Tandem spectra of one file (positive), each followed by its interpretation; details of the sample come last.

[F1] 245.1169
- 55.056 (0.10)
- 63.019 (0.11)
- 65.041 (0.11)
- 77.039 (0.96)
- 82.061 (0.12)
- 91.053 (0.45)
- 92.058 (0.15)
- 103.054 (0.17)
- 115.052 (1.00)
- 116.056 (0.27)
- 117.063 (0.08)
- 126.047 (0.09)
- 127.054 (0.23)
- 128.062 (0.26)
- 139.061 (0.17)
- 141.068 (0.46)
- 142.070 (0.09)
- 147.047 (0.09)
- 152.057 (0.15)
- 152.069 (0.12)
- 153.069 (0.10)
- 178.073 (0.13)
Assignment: The ion is C15H17O3+. tR 128 s.
Assigned peaks: 55.056: C4H7+ loss of C11H10O3 | 77.039: C6H5+ loss of C9H12O3 | 91.053: C7H7+ loss of C8H10O3 | 103.054: C8H7+ loss of C7H10O3 | 115.052: C9H7+ loss of C6H10O3 | 127.054: C10H7+ loss of C5H10O3 | 141.068: C11H9+ loss of C4H8O3 | 153.069: C12H9+ loss of C3H8O3

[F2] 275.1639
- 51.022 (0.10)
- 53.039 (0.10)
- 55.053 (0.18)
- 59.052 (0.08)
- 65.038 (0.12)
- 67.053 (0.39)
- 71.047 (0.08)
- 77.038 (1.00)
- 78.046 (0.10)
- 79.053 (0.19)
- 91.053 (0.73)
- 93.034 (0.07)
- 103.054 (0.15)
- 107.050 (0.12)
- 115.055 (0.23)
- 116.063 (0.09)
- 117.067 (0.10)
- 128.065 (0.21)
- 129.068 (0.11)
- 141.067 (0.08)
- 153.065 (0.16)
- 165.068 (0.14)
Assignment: C17H23O3+; most likely C17H22O3 as [M+H]+. No structure assigned. tR 134 s.
Assigned peaks: 51.022: C4H3+ | 53.039: C4H5+ | 55.053: C4H7+ | 65.038: C5H5+ | 67.053: C5H7+ | 77.038: C6H5+ loss of C11H18O3 | 79.053: C6H7+ loss of C11H16O3 | 91.053: C7H7+ loss of C10H16O3 | 93.034: C6H5O+ loss of C11H18O2 | 103.054: C8H7+ loss of C9H16O3 | 107.050: C7H7O+ loss of C10H16O2 | 115.055: C9H7+ loss of C8H16O3 | 129.068: C10H9+ loss of C7H14O3

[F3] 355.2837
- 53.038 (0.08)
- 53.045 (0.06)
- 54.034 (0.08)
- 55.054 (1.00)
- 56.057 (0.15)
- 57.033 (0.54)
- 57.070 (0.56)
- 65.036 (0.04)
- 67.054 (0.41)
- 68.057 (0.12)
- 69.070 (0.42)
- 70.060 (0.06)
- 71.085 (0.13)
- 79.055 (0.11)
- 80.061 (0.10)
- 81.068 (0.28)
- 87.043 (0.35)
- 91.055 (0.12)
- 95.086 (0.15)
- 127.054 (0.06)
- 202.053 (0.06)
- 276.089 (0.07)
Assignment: The ion is C21H39O4+. tR 146 s.
Assigned peaks: 53.038: C4H5+ | 55.054: C4H7+ | 57.033: C3H5O+ | 57.070: C4H9+ | 67.054: C5H7+ | 69.070: C5H9+ | 71.085: C5H11+ | 79.055: C6H7+ | 81.068: C6H9+ | 87.043: C4H7O2+ | 91.055: C7H7+ | 95.086: C7H11+ | 127.054: C10H7+

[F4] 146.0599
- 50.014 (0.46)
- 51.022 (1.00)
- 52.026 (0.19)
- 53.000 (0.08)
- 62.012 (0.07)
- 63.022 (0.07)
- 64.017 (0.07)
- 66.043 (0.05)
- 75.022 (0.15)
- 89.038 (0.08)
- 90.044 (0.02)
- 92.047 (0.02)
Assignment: The ion is C9H8NO+. tR 61 s.
Assigned peaks: 51.022: C4H3+ loss of C5H5NO | 63.022: C5H3+ loss of C4H5NO | 64.017: C4H2N+ loss of C5H6O | 89.038: C7H5+ loss of C2H3NO

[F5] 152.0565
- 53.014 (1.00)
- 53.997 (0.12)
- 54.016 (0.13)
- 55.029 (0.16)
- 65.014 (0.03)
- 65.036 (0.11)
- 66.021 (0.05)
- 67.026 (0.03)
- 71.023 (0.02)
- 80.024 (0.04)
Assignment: The ion is C5H6N5O+. Class: Imidazopyrimidines. tR 28 s.
Assigned peaks: 53.014: C2HN2+ loss of C3H5N3O | 53.997: C2NO+ loss of C3H6N4 | 55.029: C2H3N2+ loss of C3H3N3O

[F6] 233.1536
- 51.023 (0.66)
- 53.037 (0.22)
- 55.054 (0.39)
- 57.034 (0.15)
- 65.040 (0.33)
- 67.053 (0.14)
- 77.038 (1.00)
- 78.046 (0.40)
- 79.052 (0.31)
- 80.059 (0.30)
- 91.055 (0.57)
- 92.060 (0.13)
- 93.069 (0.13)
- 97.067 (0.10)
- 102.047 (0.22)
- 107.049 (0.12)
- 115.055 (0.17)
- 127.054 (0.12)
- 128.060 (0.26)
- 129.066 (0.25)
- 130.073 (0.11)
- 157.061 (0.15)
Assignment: C15H21O2+; most likely C15H20O2 as [M+H]+. No structure assigned. tR 104 s.
Assigned peaks: 51.023: C4H3+ loss of C11H18O2 | 53.037: C4H5+ loss of C11H16O2 | 55.054: C4H7+ loss of C11H14O2 | 57.034: C3H5O+ loss of C12H16O | 67.053: C5H7+ loss of C10H14O2 | 77.038: C6H5+ loss of C9H16O2 | 79.052: C6H7+ loss of C9H14O2 | 91.055: C7H7+ loss of C8H14O2 | 93.069: C7H9+ loss of C8H12O2 | 107.049: C7H7O+ loss of C8H14O | 115.055: C9H7+ loss of C6H14O2 | 127.054: C10H7+ loss of C5H14O2

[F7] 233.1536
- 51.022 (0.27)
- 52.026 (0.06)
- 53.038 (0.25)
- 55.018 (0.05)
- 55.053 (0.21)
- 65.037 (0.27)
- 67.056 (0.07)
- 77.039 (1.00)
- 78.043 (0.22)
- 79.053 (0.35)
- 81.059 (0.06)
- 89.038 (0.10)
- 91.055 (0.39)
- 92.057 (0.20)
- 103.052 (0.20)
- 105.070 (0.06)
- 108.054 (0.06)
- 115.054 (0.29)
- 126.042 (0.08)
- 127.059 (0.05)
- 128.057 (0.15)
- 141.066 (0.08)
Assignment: C15H21O2+; most likely C15H20O2 as [M+H]+. No structure assigned. tR 131 s.
Assigned peaks: 51.022: C4H3+ loss of C11H18O2 | 53.038: C4H5+ loss of C11H16O2 | 55.018: C3H3O+ loss of C12H18O | 55.053: C4H7+ loss of C11H14O2 | 65.037: C5H5+ loss of C10H16O2 | 77.039: C6H5+ loss of C9H16O2 | 79.053: C6H7+ loss of C9H14O2 | 89.038: C7H5+ loss of C8H16O2 | 91.055: C7H7+ loss of C8H14O2 | 105.070: C8H9+ loss of C7H12O2 | 115.054: C9H7+ loss of C6H14O2

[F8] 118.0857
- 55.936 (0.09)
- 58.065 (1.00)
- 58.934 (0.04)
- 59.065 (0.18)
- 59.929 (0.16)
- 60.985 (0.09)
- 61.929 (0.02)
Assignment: The ion is C5H12NO2+. Class: Carboxylic acids and derivatives. tR 8 s.
Assigned peaks: 58.065: C3H8N+ loss of C2H4O2

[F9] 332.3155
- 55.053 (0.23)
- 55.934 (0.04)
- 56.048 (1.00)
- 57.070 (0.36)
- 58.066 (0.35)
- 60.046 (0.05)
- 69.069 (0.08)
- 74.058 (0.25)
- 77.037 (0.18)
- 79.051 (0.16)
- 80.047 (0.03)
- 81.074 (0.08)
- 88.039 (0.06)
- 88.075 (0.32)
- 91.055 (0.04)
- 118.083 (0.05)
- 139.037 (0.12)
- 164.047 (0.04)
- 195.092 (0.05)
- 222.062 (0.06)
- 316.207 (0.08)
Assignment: The ion is C19H42NO3+. tR 140 s.
Chance of each structure for C19H41NO3 [M+H]+: CCCCCCCCCCCCCCC[N+]([O-])(CCO)CCO (in silico) (13%) | 2-[3-dodecoxypropyl(2-hydroxyethyl)amino]ethanol, CCCCCCCCCCCCOCCCN(CCO)CCO (4%) | CCCCCCCCCCCCCCOCN(CCO)CCO (in silico) (3%) | other (80%)
Assigned peaks: 55.053: C4H7+ | 56.048: C3H6N+ | 57.070: C4H9+ | 58.066: C3H8N+ | 69.069: C5H9+ | 77.037: C6H5+ | 88.039: C3H6NO2+ | 88.075: C4H10NO+ | 91.055: C7H7+

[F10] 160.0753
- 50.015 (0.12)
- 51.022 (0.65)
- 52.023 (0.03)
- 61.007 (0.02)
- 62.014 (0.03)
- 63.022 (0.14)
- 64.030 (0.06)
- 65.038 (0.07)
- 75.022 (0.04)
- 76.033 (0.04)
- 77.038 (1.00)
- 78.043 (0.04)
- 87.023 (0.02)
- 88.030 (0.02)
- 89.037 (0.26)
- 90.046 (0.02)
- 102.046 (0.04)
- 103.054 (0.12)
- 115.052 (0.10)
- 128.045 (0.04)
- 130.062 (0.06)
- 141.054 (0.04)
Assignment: The ion is C10H10NO+. tR 31 s.
Assigned peaks: 51.022: C4H3+ loss of C6H7NO | 63.022: C5H3+ loss of C5H7NO | 65.038: C5H5+ loss of C5H5NO | 77.038: C6H5+ loss of C4H5NO | 89.037: C7H5+ loss of C3H5NO | 103.054: C8H7+ loss of C2H3NO | 115.052: C9H7+ loss of CH3NO

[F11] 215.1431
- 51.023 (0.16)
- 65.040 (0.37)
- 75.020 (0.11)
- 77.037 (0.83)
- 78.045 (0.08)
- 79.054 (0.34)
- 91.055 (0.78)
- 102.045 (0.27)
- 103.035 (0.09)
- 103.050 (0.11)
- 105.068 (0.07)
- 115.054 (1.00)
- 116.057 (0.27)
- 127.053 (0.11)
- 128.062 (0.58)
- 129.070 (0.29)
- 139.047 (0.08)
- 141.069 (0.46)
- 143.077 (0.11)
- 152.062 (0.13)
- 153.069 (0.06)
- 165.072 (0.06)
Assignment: The ion is C15H19O+. tR 135 s.
Assigned peaks: 51.023: C4H3+ loss of C11H16O | 65.040: C5H5+ loss of C10H14O | 77.037: C6H5+ loss of C9H14O | 79.054: C6H7+ loss of C9H12O | 91.055: C7H7+ loss of C8H12O | 105.068: C8H9+ loss of C7H10O | 115.054: C9H7+ loss of C6H12O | 127.053: C10H7+ loss of C5H12O | 129.070: C10H9+ loss of C5H10O | 141.069: C11H9+ loss of C4H10O | 153.069: C12H9+ loss of C3H10O

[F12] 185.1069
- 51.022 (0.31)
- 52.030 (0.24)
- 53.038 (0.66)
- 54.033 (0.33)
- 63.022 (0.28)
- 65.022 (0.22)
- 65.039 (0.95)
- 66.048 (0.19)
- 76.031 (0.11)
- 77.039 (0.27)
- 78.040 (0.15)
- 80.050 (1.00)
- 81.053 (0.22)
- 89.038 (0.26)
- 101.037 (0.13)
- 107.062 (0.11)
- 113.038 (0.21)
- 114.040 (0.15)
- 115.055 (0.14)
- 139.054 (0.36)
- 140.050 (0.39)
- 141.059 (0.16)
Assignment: C12H13N2+; most likely C12H12N2 as [M+H]+. No structure assigned. tR 108 s.
Chance of each structure for C12H12N2 [M+H]+: N-Phenyl-1,4-benzenediamine, Nc1ccc(Nc2ccccc2)cc1 (22%) | 2-N-phenylbenzene-1,2-diamine, Nc1ccccc1Nc1ccccc1 (4%) | other (74%)
Assigned peaks: 51.022: C4H3+ loss of C8H10N2 | 53.038: C4H5+ loss of C8H8N2 | 54.033: C3H4N+ loss of C9H9N | 63.022: C5H3+ loss of C7H10N2 | 65.039: C5H5+ loss of C7H8N2 | 77.039: C6H5+ loss of C6H8N2 | 80.050: C5H6N+ loss of C7H7N | 89.038: C7H5+ loss of C5H8N2 | 101.037: C8H5+ loss of C4H8N2 | 113.038: C9H5+ loss of C3H8N2 | 115.055: C9H7+ loss of C3H6N2 | 139.054: C11H7+ loss of CH6N2 | 140.050: C10H6N+ loss of C2H7N

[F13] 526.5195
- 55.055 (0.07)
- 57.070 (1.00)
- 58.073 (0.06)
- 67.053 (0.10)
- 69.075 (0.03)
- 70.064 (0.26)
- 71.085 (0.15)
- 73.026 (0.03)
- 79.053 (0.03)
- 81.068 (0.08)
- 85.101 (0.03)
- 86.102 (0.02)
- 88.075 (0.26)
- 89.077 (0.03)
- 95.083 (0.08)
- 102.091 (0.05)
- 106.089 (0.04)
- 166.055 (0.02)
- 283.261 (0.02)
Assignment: The ion is C33H68NO3+. tR 158 s.
Assigned peaks: 55.055: C4H7+ | 57.070: C4H9+ | 67.053: C5H7+ | 71.085: C5H11+ | 81.068: C6H9+

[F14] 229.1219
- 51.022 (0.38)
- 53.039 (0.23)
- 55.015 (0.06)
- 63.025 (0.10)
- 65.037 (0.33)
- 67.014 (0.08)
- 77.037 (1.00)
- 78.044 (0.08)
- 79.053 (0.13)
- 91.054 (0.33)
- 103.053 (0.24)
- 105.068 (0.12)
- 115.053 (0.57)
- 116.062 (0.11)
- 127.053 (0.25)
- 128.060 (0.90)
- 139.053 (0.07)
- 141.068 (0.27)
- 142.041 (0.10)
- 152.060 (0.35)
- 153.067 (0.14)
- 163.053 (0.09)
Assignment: Tentative composition C15H17O2+. tR 130 s.
Assigned peaks: 51.022: C4H3+ loss of C11H14O2 | 53.039: C4H5+ loss of C11H12O2 | 65.037: C5H5+ loss of C10H12O2 | 77.037: C6H5+ loss of C9H12O2 | 79.053: C6H7+ loss of C9H10O2 | 91.054: C7H7+ loss of C8H10O2 | 103.053: C8H7+ loss of C7H10O2 | 105.068: C8H9+ loss of C7H8O2 | 115.053: C9H7+ loss of C6H10O2 | 127.053: C10H7+ loss of C5H10O2 | 139.053: C11H7+ loss of C4H10O2 | 141.068: C11H9+ loss of C4H8O2 | 163.053: C13H7+ loss of C2H10O2

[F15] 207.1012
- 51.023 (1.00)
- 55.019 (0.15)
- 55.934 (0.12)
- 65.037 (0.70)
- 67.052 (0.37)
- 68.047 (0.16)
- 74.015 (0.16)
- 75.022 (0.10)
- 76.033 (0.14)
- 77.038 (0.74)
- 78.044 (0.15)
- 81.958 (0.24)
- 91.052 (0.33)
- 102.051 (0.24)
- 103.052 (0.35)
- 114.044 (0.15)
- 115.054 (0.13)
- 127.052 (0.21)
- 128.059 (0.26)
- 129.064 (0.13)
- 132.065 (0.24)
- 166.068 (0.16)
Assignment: The ion is C12H15O3+. tR 53 s.
Assigned peaks: 51.023: C4H3+ loss of C8H12O3 | 55.019: C3H3O+ loss of C9H12O2 | 65.037: C5H5+ loss of C7H10O3 | 67.052: C5H7+ loss of C7H8O3 | 77.038: C6H5+ loss of C6H10O3 | 91.052: C7H7+ loss of C5H8O3 | 115.054: C9H7+ loss of C3H8O3

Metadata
Organism or sample type: Antarctic bacteria
MS platform: Agilent QTOF
Medium: ISP2
Title: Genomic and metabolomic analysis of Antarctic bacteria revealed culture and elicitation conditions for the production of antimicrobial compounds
